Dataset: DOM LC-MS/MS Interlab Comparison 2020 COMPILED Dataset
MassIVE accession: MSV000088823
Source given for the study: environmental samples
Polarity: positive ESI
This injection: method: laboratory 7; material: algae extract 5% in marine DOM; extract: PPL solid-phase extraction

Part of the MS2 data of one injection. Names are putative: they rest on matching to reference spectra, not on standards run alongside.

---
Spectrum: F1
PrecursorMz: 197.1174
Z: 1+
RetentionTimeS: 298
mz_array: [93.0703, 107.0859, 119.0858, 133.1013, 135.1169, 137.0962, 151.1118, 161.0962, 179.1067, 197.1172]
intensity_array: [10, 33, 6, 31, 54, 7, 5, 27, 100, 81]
ann: ["C7H9+", "C8H11+", "C9H11+", "C10H13+", "C10H15+", "C9H13O+", "C10H15O+", "C11H13O+", "C11H15O2+", "precursor"]
Annotation: Loliolide, C11H16O3, [M+H]+, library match (level 2). SMILES CC1(C)CC(O)CC2(C)OC(=O)C=C12

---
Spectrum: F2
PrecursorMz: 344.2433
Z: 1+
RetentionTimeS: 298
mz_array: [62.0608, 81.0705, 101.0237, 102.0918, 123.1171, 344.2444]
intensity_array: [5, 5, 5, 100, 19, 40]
ann: ["C2H8NO+", "C6H9+", "C4H5O3+", "C5H12NO+", "C9H15+", "precursor"]
Annotation: C18H34NO5+; most likely C18H33NO5 as [M+H]+. No structure assigned.
Candidates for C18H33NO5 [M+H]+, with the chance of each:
CCCOC(=O)CCC(=O)OC1CC(C)(C)N(CCO)C(C)(C)C1 (in silico): 7%
CC(C)OC(=O)CCC(=O)OC1CC(C)(C)N(CCO)C(C)(C)C1 (in silico): 4%
something else: 89%

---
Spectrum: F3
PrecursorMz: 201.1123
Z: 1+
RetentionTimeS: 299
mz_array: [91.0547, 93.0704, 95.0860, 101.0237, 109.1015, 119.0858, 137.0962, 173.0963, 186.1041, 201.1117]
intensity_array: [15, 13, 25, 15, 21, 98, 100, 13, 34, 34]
ann: ["C7H7+", "C7H9+", "C7H11+", "C4H5O3+", "C8H13+", "C9H11+", "C9H13O+", null, null, "precursor"]
Annotation: C10H17O4+; most likely C10H16O4 as [M+H]+. No structure assigned.

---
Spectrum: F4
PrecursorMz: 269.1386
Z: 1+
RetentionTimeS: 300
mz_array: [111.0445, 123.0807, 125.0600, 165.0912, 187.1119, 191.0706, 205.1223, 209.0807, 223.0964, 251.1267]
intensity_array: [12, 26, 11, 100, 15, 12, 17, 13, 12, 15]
ann: ["C6H7O2+", "C8H11O+", "C7H9O2+", "C10H13O2+", "C13H15O+", "C11H11O3+", "C13H17O2+", "C11H13O4+", "C12H15O4+", null]
Annotation: Ion formula C14H21O5+; adduct and structure open.

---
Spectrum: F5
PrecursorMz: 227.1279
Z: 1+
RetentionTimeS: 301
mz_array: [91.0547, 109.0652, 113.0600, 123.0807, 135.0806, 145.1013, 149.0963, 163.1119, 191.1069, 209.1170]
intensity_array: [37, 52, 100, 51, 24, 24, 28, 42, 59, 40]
ann: ["C7H7+", "C7H9O+", "C6H9O2+", "C8H11O+", "C9H11O+", "C11H13+", "C10H13O+", "C11H15O+", "C12H15O2+", "C12H17O3+"]
Annotation: C12H19O4+; most likely C12H18O4 as [M+H]+. No structure assigned.

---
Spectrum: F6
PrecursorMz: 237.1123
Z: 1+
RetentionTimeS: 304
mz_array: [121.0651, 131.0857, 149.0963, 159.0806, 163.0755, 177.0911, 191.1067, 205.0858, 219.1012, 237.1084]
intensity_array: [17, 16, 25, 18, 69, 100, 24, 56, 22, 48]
ann: ["C8H9O+", "C10H11+", "C10H13O+", "C11H11O+", "C10H11O2+", "C11H13O2+", "C12H15O2+", "C12H13O3+", null, null]
Annotation: Ion formula C13H17O4+; adduct and structure open.

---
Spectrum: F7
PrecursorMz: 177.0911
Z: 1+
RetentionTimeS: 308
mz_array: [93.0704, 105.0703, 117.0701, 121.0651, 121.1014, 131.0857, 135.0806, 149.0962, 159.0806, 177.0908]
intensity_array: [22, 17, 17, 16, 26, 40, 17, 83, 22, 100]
ann: ["C7H9+", "C8H9+", "C9H9+", "C8H9O+", "C9H13+", "C10H11+", "C9H11O+", "C10H13O+", "C11H11O+", "precursor"]
Annotation: Ion formula C11H13O2+; adduct and structure open.

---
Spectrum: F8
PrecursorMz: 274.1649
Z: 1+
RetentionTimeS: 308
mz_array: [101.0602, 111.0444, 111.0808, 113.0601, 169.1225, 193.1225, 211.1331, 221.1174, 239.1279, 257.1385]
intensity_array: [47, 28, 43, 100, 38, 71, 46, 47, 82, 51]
ann: ["C5H9O2+", "C6H7O2+", "C7H11O+", "C6H9O2+", "C10H17O2+", "C12H17O2+", "C12H19O3+", "C13H17O3+", "C13H19O4+", "C13H21O5+"]
Annotation: Ion formula C13H24NO5+; adduct and structure open.

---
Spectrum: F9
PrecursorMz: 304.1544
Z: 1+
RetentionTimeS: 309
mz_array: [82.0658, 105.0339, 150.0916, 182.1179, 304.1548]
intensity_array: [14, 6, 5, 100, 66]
ann: ["C5H8N+", "C7H5O+ benzoyl", "C9H12NO+", "C10H16NO2+ from *C1CC2CCC(C1C(=O)OC)N2C", "precursor"]
Annotation: Cocaine, C17H21NO4, [M+H]+, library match (level 2). SMILES COC(=O)C1C(OC(=O)c2ccccc2)CC2CCC1N2C

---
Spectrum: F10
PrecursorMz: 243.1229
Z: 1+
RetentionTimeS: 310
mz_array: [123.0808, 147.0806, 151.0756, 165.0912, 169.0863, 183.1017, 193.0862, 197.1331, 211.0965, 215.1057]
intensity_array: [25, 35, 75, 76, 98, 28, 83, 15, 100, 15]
ann: ["C8H11O+", "C10H11O+", "C9H11O2+", "C10H13O2+", "C9H13O3+", "C10H15O3+", "C11H13O3+", null, "C11H15O4+", null]
Annotation: C12H19O5+; most likely C12H18O5 as [M+H]+. No structure assigned.

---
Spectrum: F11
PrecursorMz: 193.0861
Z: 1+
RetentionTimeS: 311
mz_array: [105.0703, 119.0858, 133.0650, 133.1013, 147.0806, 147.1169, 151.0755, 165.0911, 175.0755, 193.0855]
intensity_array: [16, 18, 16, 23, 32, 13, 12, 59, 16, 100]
ann: ["C8H9+", "C9H11+", "C9H9O+", null, "C10H11O+", null, "C9H11O2+", "C10H13O2+", "C11H11O2+", "precursor"]
Annotation: Ion formula C11H13O3+; adduct and structure open. Co-elutes with F10, which gives this ion as a fragment: possibly formed in the source.

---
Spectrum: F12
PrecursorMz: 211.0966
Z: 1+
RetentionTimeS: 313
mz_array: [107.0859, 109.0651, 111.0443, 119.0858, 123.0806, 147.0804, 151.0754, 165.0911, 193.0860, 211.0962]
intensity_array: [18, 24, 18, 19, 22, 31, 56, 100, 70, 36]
ann: ["C8H11+", "C7H9O+", null, "C9H11+", "C8H11O+", "C10H11O+", "C9H11O2+", "C10H13O2+", "C11H13O3+", "precursor"]
Annotation: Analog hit: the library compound | CC(C(=O)O)=C1CCC2(C)CCC(=O)C(C)C2C1=O | [M+H]+ | delta -54.0470 | -C4H6. (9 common, 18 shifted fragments) That gives C11H14O4 ([M+H]+). The formula is firmer than the structure. Co-elutes with F10, which gives this ion as a fragment: possibly formed in the source.

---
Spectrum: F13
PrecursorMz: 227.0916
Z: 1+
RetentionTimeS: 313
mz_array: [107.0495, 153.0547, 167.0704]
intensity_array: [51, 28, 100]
ann: ["C7H7O+", "C8H9O3+", "C9H11O3+"]
Annotation: Ion formula C11H15O5+; adduct and structure open.

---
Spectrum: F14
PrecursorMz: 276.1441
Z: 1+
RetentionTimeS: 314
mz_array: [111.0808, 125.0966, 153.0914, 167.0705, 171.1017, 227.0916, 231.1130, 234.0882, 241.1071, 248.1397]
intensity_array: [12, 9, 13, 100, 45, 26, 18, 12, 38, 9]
ann: ["C7H11O+", "C8H13O+", "C9H13O2+", "C9H11O3+", "C9H15O3+", "C11H15O5+", null, null, "C12H17O5+", null]
Annotation: C12H22NO6+; most likely C12H18O6 as [M+NH4]+. No structure assigned.

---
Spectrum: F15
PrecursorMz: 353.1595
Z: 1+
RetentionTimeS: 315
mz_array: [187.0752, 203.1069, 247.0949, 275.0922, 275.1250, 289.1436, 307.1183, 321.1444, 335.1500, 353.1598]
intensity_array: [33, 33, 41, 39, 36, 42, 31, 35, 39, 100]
ann: ["C12H11O2+", "C13H15O2+", null, "C15H15O5+", null, "C17H21O4+", "C16H19O6+", null, "C18H23O6+", "precursor"]
Annotation: Ion formula C18H25O7+; adduct and structure open.

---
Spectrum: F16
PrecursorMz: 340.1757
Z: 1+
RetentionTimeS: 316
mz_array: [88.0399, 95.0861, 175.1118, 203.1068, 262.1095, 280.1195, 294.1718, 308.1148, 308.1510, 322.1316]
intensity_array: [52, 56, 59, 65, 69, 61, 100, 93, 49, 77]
ann: ["C3H6NO2+", "C7H11+", "C12H15O+", "C13H15O2+", null, "C14H18NO5+", "C16H24NO4+", null, "C16H22NO5+", null]
Annotation: Ion formula C17H26NO6+; adduct and structure open.

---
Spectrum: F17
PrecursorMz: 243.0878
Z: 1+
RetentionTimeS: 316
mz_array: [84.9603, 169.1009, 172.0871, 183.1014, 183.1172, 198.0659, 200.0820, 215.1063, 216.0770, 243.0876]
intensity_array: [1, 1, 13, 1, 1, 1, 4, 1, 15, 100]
ann: [null, null, "C10H10N3+", null, null, "C11H8N3O+", "C11H10N3O+", null, "C11H10N3O2+", "precursor"]
Annotation: C12H10N4O2, seen as [M+H]+; assigned to lumichrome, Cc1cc2nc3[nH]c(=O)[nH]c(=O)c3nc2cc1C.
Candidates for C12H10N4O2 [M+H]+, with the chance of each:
lumichrome, Cc1cc2nc3[nH]c(=O)[nH]c(=O)c3nc2cc1C: 92%
something else: 8%

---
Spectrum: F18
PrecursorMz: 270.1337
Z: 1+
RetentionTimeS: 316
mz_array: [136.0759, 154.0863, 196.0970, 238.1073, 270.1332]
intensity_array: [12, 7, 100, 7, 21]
ann: ["C8H10NO+", "C8H12NO2+", "C10H14NO3+", "C12H16NO4+", "precursor"]
Annotation: Ion formula C13H20NO5+; adduct and structure open.

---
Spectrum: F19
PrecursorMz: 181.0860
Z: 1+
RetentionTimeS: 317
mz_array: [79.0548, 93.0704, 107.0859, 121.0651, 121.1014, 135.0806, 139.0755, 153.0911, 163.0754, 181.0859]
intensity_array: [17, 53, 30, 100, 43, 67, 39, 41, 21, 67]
ann: ["C6H7+", "C7H9+", "C8H11+", "C8H9O+", null, "C9H11O+", "C8H11O2+", "C9H13O2+", "C10H11O2+", "precursor"]
Annotation: Ion formula C10H13O3+; adduct and structure open.

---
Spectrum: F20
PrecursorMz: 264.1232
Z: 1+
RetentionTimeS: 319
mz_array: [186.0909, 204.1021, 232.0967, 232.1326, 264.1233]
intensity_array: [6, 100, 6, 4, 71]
ann: [null, "C12H14NO2+", "C13H14NO3+", null, "precursor"]
Annotation: Ion formula C14H18NO4+; adduct and structure open.
